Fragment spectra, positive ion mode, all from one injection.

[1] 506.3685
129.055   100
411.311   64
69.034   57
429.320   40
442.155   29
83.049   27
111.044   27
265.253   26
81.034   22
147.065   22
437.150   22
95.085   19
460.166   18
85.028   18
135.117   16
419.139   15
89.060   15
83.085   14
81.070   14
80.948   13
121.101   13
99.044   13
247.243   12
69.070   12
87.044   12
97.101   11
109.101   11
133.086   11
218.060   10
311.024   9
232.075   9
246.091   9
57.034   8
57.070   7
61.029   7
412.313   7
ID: C26H52NO8+; most likely C26H48O8 as [M+NH4]+. No structure assigned. Estimated probability 0.95. Eluted at 4.8 min.
Fragment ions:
  m/z 57.034 C3H5O+
  m/z 57.070 C4H9+
  m/z 61.029 C2H5O2+
  m/z 69.034 C4H5O+
  m/z 69.070 C5H9+
  m/z 81.034 C5H5O+
  m/z 81.070 C6H9+
  m/z 83.049 C5H7O+
  m/z 83.085 C6H11+
  m/z 85.028 C4H5O2+
  m/z 87.044 C4H7O2+
  m/z 89.060 C4H9O2+
  m/z 95.085 C7H11+
  m/z 97.101 C7H13+
  m/z 99.044 C5H7O2+
  m/z 109.101 C8H13+
  m/z 111.044 C6H7O2+
  m/z 121.101 C9H13+
  m/z 129.055 C6H9O3+
  m/z 135.117 C10H15+
  m/z 147.065 C6H11O4+
  m/z 247.243 C18H31+
  m/z 265.253 C18H33O+
  m/z 411.311 C24H43O5+ (C2H9NO3 lost)
  m/z 429.320 C24H45O6+ (C2H7NO2 lost)

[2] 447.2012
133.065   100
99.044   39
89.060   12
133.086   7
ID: Ion formula C24H31O8+; adduct and structure open. Estimated probability 0.93. Eluted at 3.4 min.
Fragment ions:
  m/z 89.060 C4H9O2+
  m/z 99.044 C5H7O2+
  m/z 133.065 C9H9O+

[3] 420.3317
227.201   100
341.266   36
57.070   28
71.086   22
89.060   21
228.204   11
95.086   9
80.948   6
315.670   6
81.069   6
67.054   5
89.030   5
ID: Ion formula C22H46NO6+; adduct and structure open. Estimated probability 0.95. Eluted at 4.6 min.
Fragment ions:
  m/z 57.070 C4H9+
  m/z 67.054 C5H7+
  m/z 71.086 C5H11+
  m/z 81.069 C6H9+
  m/z 95.086 C7H11+
  m/z 227.201 C14H27O2+ (C8H19NO4 lost)

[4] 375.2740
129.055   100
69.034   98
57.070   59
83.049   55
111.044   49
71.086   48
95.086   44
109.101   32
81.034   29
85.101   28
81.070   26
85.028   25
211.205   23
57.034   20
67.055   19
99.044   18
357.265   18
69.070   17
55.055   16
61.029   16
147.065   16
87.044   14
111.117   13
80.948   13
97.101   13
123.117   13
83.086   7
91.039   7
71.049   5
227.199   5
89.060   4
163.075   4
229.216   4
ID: Ion formula C20H39O6+; adduct and structure open. Class: Fatty Acyls. Estimated probability 1.00. Eluted at 4.5 min.
Fragment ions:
  m/z 55.055 C4H7+
  m/z 57.034 C3H5O+
  m/z 57.070 C4H9+
  m/z 61.029 C2H5O2+
  m/z 67.055 C5H7+
  m/z 69.034 C4H5O+
  m/z 69.070 C5H9+
  m/z 71.049 C4H7O+
  m/z 71.086 C5H11+
  m/z 81.034 C5H5O+
  m/z 81.070 C6H9+
  m/z 83.049 C5H7O+
  m/z 83.086 C6H11+
  m/z 85.028 C4H5O2+
  m/z 85.101 C6H13+
  m/z 87.044 C4H7O2+
  m/z 89.060 C4H9O2+
  m/z 91.039 C3H7O3+
  m/z 95.086 C7H11+
  m/z 97.101 C7H13+
  m/z 99.044 C5H7O2+
  m/z 109.101 C8H13+
  m/z 111.044 C6H7O2+
  m/z 111.117 C8H15+
  m/z 123.117 C9H15+
  m/z 129.055 C6H9O3+
  m/z 147.065 C6H11O4+
  m/z 163.075 C10H11O2+
  m/z 211.205 C14H27O+ (C6H12O5 lost)
  m/z 229.216 C14H29O2+ (C6H10O4 lost)
  m/z 357.265 C20H37O5+ (H2O lost)

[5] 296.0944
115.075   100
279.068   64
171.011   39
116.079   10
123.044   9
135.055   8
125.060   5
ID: Best ion formula, uncertain: C14H18NO4S+. Another ion of the same compound would help confirm this. Estimated probability 0.78. Eluted at 3.5 min.
Fragment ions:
  m/z 115.075 C6H11O2+ (C8H7NO2S lost)
  m/z 123.044 C7H7O2+ (C7H11NO2S lost)
  m/z 125.060 C7H9O2+ (C7H9NO2S lost)
  m/z 171.011 C7H7O3S+ (C7H11NO lost)
  m/z 279.068 C14H15O4S+ (NH3 lost)

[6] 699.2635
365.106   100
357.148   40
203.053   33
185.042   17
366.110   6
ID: Not annotated. Eluted at 4.4 min.

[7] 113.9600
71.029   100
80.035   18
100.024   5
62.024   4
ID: Unassigned. Eluted at 4.6 min.

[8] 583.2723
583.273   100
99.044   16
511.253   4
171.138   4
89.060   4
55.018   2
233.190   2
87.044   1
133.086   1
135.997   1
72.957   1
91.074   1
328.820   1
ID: C27H44NaO12+; most likely C27H44O12 as [M+Na]+. No structure assigned. Class: Carboxylic acids and derivatives. Estimated probability 0.96. Eluted at 4.1 min.
Structure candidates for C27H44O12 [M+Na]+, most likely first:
  C=CC(=O)OCCOCCOCC(CC)(COCCOCCOC(=O)C=C)COCCOCCOC(=O)C=C 45%
  C=CC(=O)OCCOC(C)OCC(CC)(COC(C)OCCOC(=O)C=C)COC(C)OCCOC(=O)C=C 4%
  C=CC(=O)OCCOC(C)COC(CC)(OCC(C)OCCOC(=O)C=C)OCC(C)OCCOC(=O)C=C 3%
  other 48%
Fragment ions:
  m/z 55.018 C3H3O+
  m/z 87.044 C4H7O2+
  m/z 89.060 C4H9O2+
  m/z 99.044 C5H7O2+
  m/z 171.138 C10H19O2+
  m/z 233.190 C16H25O+
  m/z 583.273 C27H44NaO12+ (precursor)

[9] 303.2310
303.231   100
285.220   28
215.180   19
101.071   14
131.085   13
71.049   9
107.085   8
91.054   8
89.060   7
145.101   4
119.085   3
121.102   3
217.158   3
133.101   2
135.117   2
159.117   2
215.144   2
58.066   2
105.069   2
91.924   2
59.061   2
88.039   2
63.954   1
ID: Ion formula C20H31O2+; adduct and structure open. Estimated probability 1.00. Eluted at 4.8 min.
Fragment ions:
  m/z 71.049 C4H7O+
  m/z 91.054 C7H7+
  m/z 105.069 C8H9+ (C12H22O2 lost)
  m/z 107.085 C8H11+ (C12H20O2 lost)
  m/z 119.085 C9H11+ (C11H20O2 lost)
  m/z 121.102 C9H13+ (C11H18O2 lost)
  m/z 131.085 C10H11+ (C10H20O2 lost)
  m/z 135.117 C10H15+ (C10H16O2 lost)
  m/z 145.101 C11H13+ (C9H18O2 lost)
  m/z 159.117 C12H15+ (C8H16O2 lost)
  m/z 215.144 C15H19O+ (C5H12O lost)
  m/z 215.180 C16H23+ (C4H8O2 lost)
  m/z 217.158 C15H21O+ (C5H10O lost)
  m/z 285.220 C20H29O+ (H2O lost)
  m/z 303.231 C20H31O2+ (precursor)

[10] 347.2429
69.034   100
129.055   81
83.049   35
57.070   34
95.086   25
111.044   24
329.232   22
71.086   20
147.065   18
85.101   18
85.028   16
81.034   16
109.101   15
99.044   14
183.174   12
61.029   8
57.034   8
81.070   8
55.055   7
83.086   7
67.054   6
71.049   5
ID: C18H35O6+; most likely C18H34O6 as [M+H]+. No structure assigned. Estimated probability 0.82. Eluted at 4.1 min.
Structure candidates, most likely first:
  Sorbitan monolaurate, CCCCCCCCCCCC(=O)OCC(O)C1OCC(O)C1O as [M+H]+ 43%
  CCCCCCCCCCCC(=O)OC(CO)C1OCC(O)C1O as [M+H]+ 9%
  CCCCCCCCCCCC(=O)OC(CO)C(O)C(O)C(O)CO as [M+H-H2O]+ 8%
  (3,4,5-trihydroxyoxan-2-yl)methyl dodecanoate, CCCCCCCCCCCC(=O)OCC1OCC(O)C(O)C1O as [M+H]+ 5%
  [(2R,3R,4R,5S)-2,3,4,5,6-pentahydroxyhexyl] dodecanoate, CCCCCCCCCCCC(=O)OCC(O)C(O)C(O)C(O)CO as [M+H-H2O]+ 5%
  other 30%
Fragment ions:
  m/z 55.055 C4H7+
  m/z 57.034 C3H5O+
  m/z 57.070 C4H9+
  m/z 61.029 C2H5O2+
  m/z 67.054 C5H7+
  m/z 69.034 C4H5O+
  m/z 71.049 C4H7O+
  m/z 71.086 C5H11+
  m/z 81.034 C5H5O+
  m/z 81.070 C6H9+
  m/z 83.049 C5H7O+
  m/z 83.086 C6H11+
  m/z 85.028 C4H5O2+
  m/z 85.101 C6H13+
  m/z 95.086 C7H11+
  m/z 99.044 C5H7O2+
  m/z 109.101 C8H13+
  m/z 111.044 C6H7O2+
  m/z 129.055 C6H9O3+
  m/z 147.065 C6H11O4+
  m/z 183.174 C12H23O+ (C6H12O5 lost)
  m/z 329.232 C18H33O5+ (H2O lost)

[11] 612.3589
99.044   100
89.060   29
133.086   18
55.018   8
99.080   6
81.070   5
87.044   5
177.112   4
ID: C28H54NO13+; most likely C28H50O13 as [M+NH4]+. No structure assigned. Class: Carboxylic acids and derivatives. Estimated probability 0.98. Eluted at 3.4 min.
Fragment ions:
  m/z 55.018 C3H3O+
  m/z 81.070 C6H9+
  m/z 87.044 C4H7O2+
  m/z 89.060 C4H9O2+
  m/z 99.044 C5H7O2+
  m/z 99.080 C6H11O+
  m/z 177.112 C8H17O4+

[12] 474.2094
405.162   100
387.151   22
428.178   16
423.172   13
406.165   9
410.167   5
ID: No confident match or formula. Eluted at 4.3 min.

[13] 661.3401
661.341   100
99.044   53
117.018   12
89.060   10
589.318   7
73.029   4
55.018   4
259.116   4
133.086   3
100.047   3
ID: C30H54NaO14+; most likely C30H54O14 as [M+Na]+. No structure assigned. Another ion of the same compound would help confirm this. Estimated probability 0.93. Eluted at 3.4 min.
Fragment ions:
  m/z 55.018 C3H3O+
  m/z 73.029 C3H5O2+
  m/z 89.060 C4H9O2+
  m/z 99.044 C5H7O2+
  m/z 117.018 C4H5O4+
  m/z 259.116 C10H20NaO6+
  m/z 589.318 C27H50NaO12+ (C3H4O2 lost)
  m/z 661.341 C30H54NaO14+ (precursor)

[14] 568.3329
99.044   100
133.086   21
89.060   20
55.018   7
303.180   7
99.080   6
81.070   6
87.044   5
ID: C26H50NO12+; most likely C26H46O12 as [M+NH4]+. No structure assigned. Class: Carboxylic acids and derivatives. Estimated probability 0.97. Eluted at 3.3 min.
Fragment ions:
  m/z 55.018 C3H3O+
  m/z 81.070 C6H9+
  m/z 87.044 C4H7O2+
  m/z 89.060 C4H9O2+
  m/z 99.044 C5H7O2+
  m/z 99.080 C6H11O+
  m/z 303.180 C15H27O6+

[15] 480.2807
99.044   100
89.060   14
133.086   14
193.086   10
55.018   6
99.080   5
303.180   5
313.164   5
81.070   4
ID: C22H42NO10+; most likely C22H38O10 as [M+NH4]+. No structure assigned. Estimated probability 0.94. Eluted at 3.3 min.
Fragment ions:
  m/z 55.018 C3H3O+
  m/z 81.070 C6H9+
  m/z 89.060 C4H9O2+
  m/z 99.044 C5H7O2+
  m/z 99.080 C6H11O+
  m/z 193.086 C11H13O3+
  m/z 303.180 C15H27O6+ (C7H15NO4 lost)

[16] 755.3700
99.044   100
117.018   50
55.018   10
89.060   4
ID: Formula C34H58O18 ([M+H]+), rings plus double bonds: 6. No structure assigned. Eluted at 3.2 min.
Fragment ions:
  m/z 55.018 C3H3O+
  m/z 89.060 C4H9O2+
  m/z 99.044 C5H7O2+
  m/z 117.018 C4H5O4+

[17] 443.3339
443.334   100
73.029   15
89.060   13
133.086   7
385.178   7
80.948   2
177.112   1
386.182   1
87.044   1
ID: C23H48NaO6+; most likely C23H48O6 as [M+Na]+. No structure assigned. Class: Organooxygen compounds. Another ion of the same compound would help confirm this. Estimated probability 0.92. Eluted at 5.0 min.
Fragment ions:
  m/z 73.029 C3H5O2+
  m/z 87.044 C4H7O2+
  m/z 443.334 C23H48NaO6+ (precursor)

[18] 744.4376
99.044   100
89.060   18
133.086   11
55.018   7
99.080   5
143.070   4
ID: C34H66NO16+; most likely C34H62O16 as [M+NH4]+. No structure assigned. Estimated probability 0.99. Eluted at 3.4 min.
Fragment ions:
  m/z 55.018 C3H3O+
  m/z 89.060 C4H9O2+
  m/z 99.044 C5H7O2+
  m/z 99.080 C6H11O+
  m/z 143.070 C7H11O3+

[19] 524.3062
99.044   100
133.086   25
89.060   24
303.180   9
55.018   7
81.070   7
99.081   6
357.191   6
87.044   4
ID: C24H46NO11+; most likely C24H42O11 as [M+NH4]+. No structure assigned. Class: Organooxygen compounds. Estimated probability 0.98. Eluted at 3.3 min.
Fragment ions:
  m/z 55.018 C3H3O+
  m/z 81.070 C6H9+
  m/z 87.044 C4H7O2+
  m/z 89.060 C4H9O2+
  m/z 99.044 C5H7O2+
  m/z 99.081 C6H11O+
  m/z 303.180 C15H27O6+

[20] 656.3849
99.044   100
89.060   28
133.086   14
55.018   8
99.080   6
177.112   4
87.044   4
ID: C30H58NO14+; most likely C30H54O14 as [M+NH4]+. No structure assigned. Class: Carboxylic acids and derivatives. Estimated probability 0.99. Eluted at 3.4 min.
Fragment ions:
  m/z 55.018 C3H3O+
  m/z 87.044 C4H7O2+
  m/z 89.060 C4H9O2+
  m/z 99.044 C5H7O2+
  m/z 99.080 C6H11O+
  m/z 177.112 C8H17O4+

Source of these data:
Source given for the study: environmental samples
MS platform: Q Exactive
Preparation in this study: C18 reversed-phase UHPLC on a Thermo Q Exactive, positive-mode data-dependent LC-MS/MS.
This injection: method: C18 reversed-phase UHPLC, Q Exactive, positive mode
Dataset: EMP 500 Metabolomics
Accession: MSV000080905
